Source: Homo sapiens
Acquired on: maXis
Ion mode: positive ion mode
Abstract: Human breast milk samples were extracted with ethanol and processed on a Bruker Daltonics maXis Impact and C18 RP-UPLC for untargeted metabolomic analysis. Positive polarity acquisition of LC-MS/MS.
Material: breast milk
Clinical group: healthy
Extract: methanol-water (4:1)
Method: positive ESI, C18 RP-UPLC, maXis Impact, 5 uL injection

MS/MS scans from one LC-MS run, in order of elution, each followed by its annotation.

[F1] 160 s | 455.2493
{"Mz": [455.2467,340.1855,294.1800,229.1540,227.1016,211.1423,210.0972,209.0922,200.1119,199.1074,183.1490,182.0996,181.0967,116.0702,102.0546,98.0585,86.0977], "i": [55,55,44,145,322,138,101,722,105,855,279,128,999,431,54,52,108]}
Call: Likely formula C21H34N4O7 ([M+H]+, ion C21H35N4O7+). Class: Polypeptides. (p = 1.00).
Candidates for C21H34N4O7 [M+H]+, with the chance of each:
- CC(C)CC(NC(=O)C1CCCN1C(=O)C(N)CCC(=O)O)C(=O)N1CCCC1C(=O)O (in silico) (0.13)
- CCC(C)C(NC(=O)C1CCCN1C(=O)C(N)CCC(=O)O)C(=O)N1CCCC1C(=O)O (in silico) (0.07)
- something else (0.80)
Assigned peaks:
- 102.0546 C4H8NO2+
- 116.0702 C5H10NO2+
- 181.0967 C9H13N2O2+
- 183.1490 C10H19N2O+
- 199.1074 C9H15N2O3+
- 209.0922 C10H13N2O3+
- 227.1016 C10H15N2O4+
- 229.1540 C11H21N2O3+
- 294.1800 C15H24N3O3+ (loss of C6H11NO4)
- 340.1855 C16H26N3O5+ (loss of C5H9NO2)
- 455.2467 C21H35N4O7+ precursor

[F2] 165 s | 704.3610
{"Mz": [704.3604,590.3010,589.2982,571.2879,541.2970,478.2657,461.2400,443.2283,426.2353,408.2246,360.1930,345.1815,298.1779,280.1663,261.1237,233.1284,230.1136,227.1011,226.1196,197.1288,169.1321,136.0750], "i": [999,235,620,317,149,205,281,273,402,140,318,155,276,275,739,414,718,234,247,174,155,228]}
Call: Likely formula C33H49N7O10 ([M+H]+, ion C33H50N7O10+). Class: Polypeptides. (p = 1.00).
Candidates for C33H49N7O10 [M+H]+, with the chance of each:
- CC(C)C(NC(=O)C1CCCN1C(=O)C(N)Cc1ccc(O)cc1)C(=O)NC(C(=O)NC(CCC(N)=O)C(=O)N1CCCC1C(=O)O)C(C)O (in silico) (0.18)
- something else (0.82)
Assigned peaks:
- 136.0750 C8H10NO+
- 197.1288 C10H17N2O2+
- 230.1136 C9H16N3O4+
- 233.1284 C13H17N2O2+
- 261.1237 C14H17N2O3+
- 280.1663 C14H22N3O3+
- 298.1779 C15H20N7+
- 541.2970 C24H41N6O8+ (loss of C9H9NO2)
- 704.3604 C33H50N7O10+ precursor

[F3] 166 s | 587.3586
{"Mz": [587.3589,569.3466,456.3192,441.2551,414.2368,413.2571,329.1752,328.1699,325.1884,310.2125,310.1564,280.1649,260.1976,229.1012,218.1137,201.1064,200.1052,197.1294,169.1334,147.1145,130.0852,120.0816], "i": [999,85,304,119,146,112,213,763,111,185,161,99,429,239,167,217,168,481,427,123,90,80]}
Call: Likely formula C27H50N6O6S ([M+H]+, ion C27H51N6O6S+). Class: Polypeptides. (p = 0.97).
Candidates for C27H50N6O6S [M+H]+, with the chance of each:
- CSCCC(N)C(=O)N1CCCC1C(=O)NC(C(=O)NC(CC(C)C)C(=O)NC(CCCCN)C(=O)O)C(C)C (in silico) (0.12)
- CCC(C)C(NC(=O)C(NC(=O)C1CCCN1C(=O)C(N)CCSC)C(C)C)C(=O)NC(CCCCN)C(=O)O (in silico) (0.06)
- CSCCC(NC(=O)C1CCCN1C(=O)C(N)C(C)C)C(=O)NC(CC(C)C)C(=O)NC(CCCCN)C(=O)O (0.05)
- something else (0.77)
Assigned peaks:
- 120.0816 C8H10N+
- 169.1334 C9H17N2O+
- 197.1294 C10H17N2O2+
- 201.1064 C9H17N2OS+
- 218.1137 C8H16N3O4+
- 260.1976 C12H26N3O3+
- 280.1649 C14H22N3O3+
- 310.2125 C16H28N3O3+
- 328.1699 C15H26N3O3S+
- 413.2571 C20H37N4O3S+ (loss of C7H14N2O3)
- 569.3466 C27H49N6O5S+ (loss of H2O)
- 587.3589 C27H51N6O6S+ precursor

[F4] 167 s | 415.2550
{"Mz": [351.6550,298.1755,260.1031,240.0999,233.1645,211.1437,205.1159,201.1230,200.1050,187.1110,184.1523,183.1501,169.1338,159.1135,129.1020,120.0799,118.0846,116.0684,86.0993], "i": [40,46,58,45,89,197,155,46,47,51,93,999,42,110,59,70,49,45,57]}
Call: Likely formula C19H34N4O6 ([M+H]+, ion C19H35N4O6+). Class: Polypeptides. (p = 0.93).
Candidates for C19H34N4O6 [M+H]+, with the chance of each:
- CCC(C)C(NC(=O)C1CCCN1)C(=O)NC(CO)C(=O)NC(C(=O)O)C(C)C (in silico) (0.13)
- CC(C)CC(NC(=O)C1CCCN1)C(=O)NC(CO)C(=O)NC(C(=O)O)C(C)C (in silico) (0.08)
- something else (0.79)
Assigned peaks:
- 120.0799 C8H10N+
- 129.1020 C6H13N2O+
- 159.1135 C7H15N2O2+
- 169.1338 C9H17N2O+
- 183.1501 C10H19N2O+
- 187.1110 C13H15O+
- 201.1230 C9H17N2O3+
- 211.1437 C11H19N2O2+
- 233.1645 C14H21N2O+ (loss of C5H14N2O5)
- 298.1755 C14H24N3O4+ (loss of C5H11NO2)

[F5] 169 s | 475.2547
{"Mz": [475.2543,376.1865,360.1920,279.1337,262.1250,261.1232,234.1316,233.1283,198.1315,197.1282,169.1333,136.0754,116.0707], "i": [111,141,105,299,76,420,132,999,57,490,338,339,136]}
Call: Likely formula C24H34N4O6 ([M+H]+, ion C24H35N4O6+). Class: Polypeptides. (p = 0.98).
Candidates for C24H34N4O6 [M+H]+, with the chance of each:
- CC(C)C(N)C(=O)N1CCCC1C(=O)NC(Cc1ccc(O)cc1)C(=O)N1CCCC1C(=O)O (in silico) (0.23)
- something else (0.77)
Assigned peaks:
- 116.0707 C5H10NO2+
- 136.0754 C8H10NO+
- 169.1333 C9H17N2O+
- 197.1282 C10H17N2O2+
- 233.1283 C13H17N2O2+
- 261.1232 C14H17N2O3+
- 279.1337 C14H19N2O4+ (loss of C10H16N2O2)
- 360.1920 C19H26N3O4+ (loss of C5H9NO2)
- 376.1865 C19H26N3O5+ (loss of C5H9NO)
- 475.2543 C24H35N4O6+ precursor

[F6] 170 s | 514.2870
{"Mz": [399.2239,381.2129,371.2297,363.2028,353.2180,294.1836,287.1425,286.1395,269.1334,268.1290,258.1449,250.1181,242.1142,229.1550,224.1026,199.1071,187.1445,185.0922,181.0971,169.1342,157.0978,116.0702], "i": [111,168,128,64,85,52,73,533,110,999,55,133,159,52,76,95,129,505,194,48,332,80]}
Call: Likely formula C23H39N5O8 ([M+H]+, ion C23H40N5O8+). Class: Polypeptides. (p = 1.00).
Candidates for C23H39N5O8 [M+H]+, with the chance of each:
- CCC(C)C(NC(=O)C(NC(=O)C1CCCN1C(=O)C(N)CO)C(C)O)C(=O)N1CCCC1C(=O)O (in silico) (0.07)
- CC(C)CC(NC(=O)C(NC(=O)C1CCCN1C(=O)C(N)CO)C(C)O)C(=O)N1CCCC1C(=O)O (in silico) (0.04)
- something else (0.89)
Assigned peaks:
- 116.0702 C5H10NO2+
- 157.0978 C7H13N2O2+
- 169.1342 C9H17N2O+
- 181.0971 C9H13N2O2+
- 185.0922 C8H13N2O3+
- 187.1445 C9H19N2O2+
- 199.1071 C9H15N2O3+
- 224.1026 C10H14N3O3+
- 229.1550 C11H21N2O3+
- 242.1142 C10H16N3O4+
- 250.1181 C12H16N3O3+
- 258.1449 C11H20N3O4+
- 268.1290 C12H18N3O4+
- 286.1395 C12H20N3O5+
- 371.2297 C17H31N4O5+ (loss of C6H9NO3)
- 381.2129 C18H29N4O5+ (loss of C5H11NO3)
- 399.2239 C18H31N4O6+ (loss of C5H9NO2)

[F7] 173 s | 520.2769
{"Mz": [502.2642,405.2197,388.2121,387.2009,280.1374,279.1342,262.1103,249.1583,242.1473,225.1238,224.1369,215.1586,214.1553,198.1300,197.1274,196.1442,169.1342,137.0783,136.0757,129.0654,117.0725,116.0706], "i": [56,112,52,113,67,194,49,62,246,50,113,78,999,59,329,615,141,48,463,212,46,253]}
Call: Likely formula C25H37N5O7 ([M+H]+, ion C25H38N5O7+). (p = 0.99).
Candidates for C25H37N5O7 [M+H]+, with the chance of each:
- CC(C)CC(NC(=O)C(N)CCC(N)=O)C(=O)NC(Cc1ccc(O)cc1)C(=O)N1CCCC1C(=O)O (in silico) (0.05)
- CCC(C)C(NC(=O)C(N)CCC(N)=O)C(=O)NC(Cc1ccc(O)cc1)C(=O)N1CCCC1C(=O)O (in silico) (0.05)
- something else (0.90)
Assigned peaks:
- 116.0706 C5H10NO2+
- 129.0654 C5H9N2O2+
- 136.0757 C8H10NO+
- 169.1342 C9H17N2O+
- 196.1442 C10H18N3O+
- 197.1274 C8H15N5O+•
- 214.1553 C10H20N3O2+
- 225.1238 C11H17N2O3+
- 242.1473 C6H20N5O5+
- 279.1342 C14H19N2O4+
- 502.2642 C25H36N5O6+ (loss of H2O)

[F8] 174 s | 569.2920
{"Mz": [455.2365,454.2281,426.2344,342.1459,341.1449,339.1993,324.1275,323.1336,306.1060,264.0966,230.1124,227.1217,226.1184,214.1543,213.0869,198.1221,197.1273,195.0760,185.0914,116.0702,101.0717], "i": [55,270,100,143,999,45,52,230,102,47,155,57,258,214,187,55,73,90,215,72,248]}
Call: Likely formula C25H40N6O9 ([M+H]+, ion C25H41N6O9+). (p = 0.99).
Candidates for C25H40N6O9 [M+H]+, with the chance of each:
- CCC(C)C(NC(=O)C(CCC(N)=O)NC(=O)C1CCCN1C(=O)C(N)CC(=O)O)C(=O)N1CCCC1C(=O)O (in silico) (0.11)
- CC(C)CC(NC(=O)C(CCC(N)=O)NC(=O)C1CCCN1C(=O)C(N)CC(=O)O)C(=O)N1CCCC1C(=O)O (in silico) (0.07)
- something else (0.82)
Assigned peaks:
- 101.0717 C4H9N2O+
- 116.0702 C5H10NO2+
- 185.0914 C8H13N2O3+
- 195.0760 C9H11N2O3+
- 213.0869 C9H13N2O4+
- 214.1543 C10H20N3O2+
- 339.1993 C11H27N6O6+
- 341.1449 C14H21N4O6+
- 426.2344 C19H32N5O6+ (loss of C6H9NO3)
- 454.2281 C20H32N5O7+ (loss of C5H9NO2)

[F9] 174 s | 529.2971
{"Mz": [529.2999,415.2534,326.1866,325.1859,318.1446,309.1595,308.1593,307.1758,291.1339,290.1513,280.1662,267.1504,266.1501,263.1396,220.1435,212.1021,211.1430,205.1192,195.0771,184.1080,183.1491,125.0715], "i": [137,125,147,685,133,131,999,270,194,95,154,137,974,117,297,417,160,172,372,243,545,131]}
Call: Likely formula C23H40N6O8 ([M+H]+, ion C23H41N6O8+). Class: Carboxylic acids and derivatives. (p = 0.99).
Assigned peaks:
- 125.0715 C6H9N2O+
- 183.1491 C10H19N2O+
- 184.1080 C8H14N3O2+
- 195.0771 C9H11N2O3+
- 211.1430 C9H17N5O+•
- 263.1396 C14H19N2O3+
- 266.1501 C13H20N3O3+
- 267.1504 C17H19N2O+
- 280.1662 C14H22N3O3+
- 291.1339 C15H19N2O4+
- 529.2999 C23H41N6O8+ precursor

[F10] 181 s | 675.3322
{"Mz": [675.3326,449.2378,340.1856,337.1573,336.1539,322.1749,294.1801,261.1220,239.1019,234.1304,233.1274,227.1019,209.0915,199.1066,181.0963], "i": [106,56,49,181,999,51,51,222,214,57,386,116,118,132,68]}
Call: Best formula C34H40F2N10O3 as [M+H]+; not identified further.
Assigned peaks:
- 336.1539 C12H18N9O3+
- 675.3326 C34H41F2N10O3+ precursor

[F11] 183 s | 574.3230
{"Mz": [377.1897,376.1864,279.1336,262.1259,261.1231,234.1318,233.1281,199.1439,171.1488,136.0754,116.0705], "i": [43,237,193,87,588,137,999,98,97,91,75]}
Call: Likely formula C29H43N5O7 ([M+H]+, ion C29H44N5O7+). Class: Polypeptides. (p = 1.00).
Candidates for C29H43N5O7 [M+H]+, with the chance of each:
- CC(C)C(N)C(=O)NC(C(=O)N1CCCC1C(=O)NC(Cc1ccc(O)cc1)C(=O)N1CCCC1C(=O)O)C(C)C (in silico) (0.22)
- something else (0.78)
Assigned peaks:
- 116.0705 C5H10NO2+
- 136.0754 C8H10NO+
- 171.1488 C9H19N2O+
- 199.1439 C10H19N2O2+
- 233.1281 C13H17N2O2+
- 261.1231 C14H17N2O3+
- 279.1336 C14H19N2O4+
- 376.1864 C19H26N3O5+ (loss of C10H18N2O2)

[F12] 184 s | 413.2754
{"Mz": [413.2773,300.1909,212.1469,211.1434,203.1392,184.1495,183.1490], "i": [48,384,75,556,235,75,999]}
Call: Likely formula C20H36N4O5 ([M+H]+, ion C20H37N4O5+). Class: Polypeptides. (p = 1.00).
Assigned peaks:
- 183.1490 C10H19N2O+
- 203.1392 C9H19N2O3+
- 211.1434 C11H19N2O2+
- 300.1909 C14H26N3O4+ (loss of C6H11NO)
- 413.2773 C20H37N4O5+ precursor
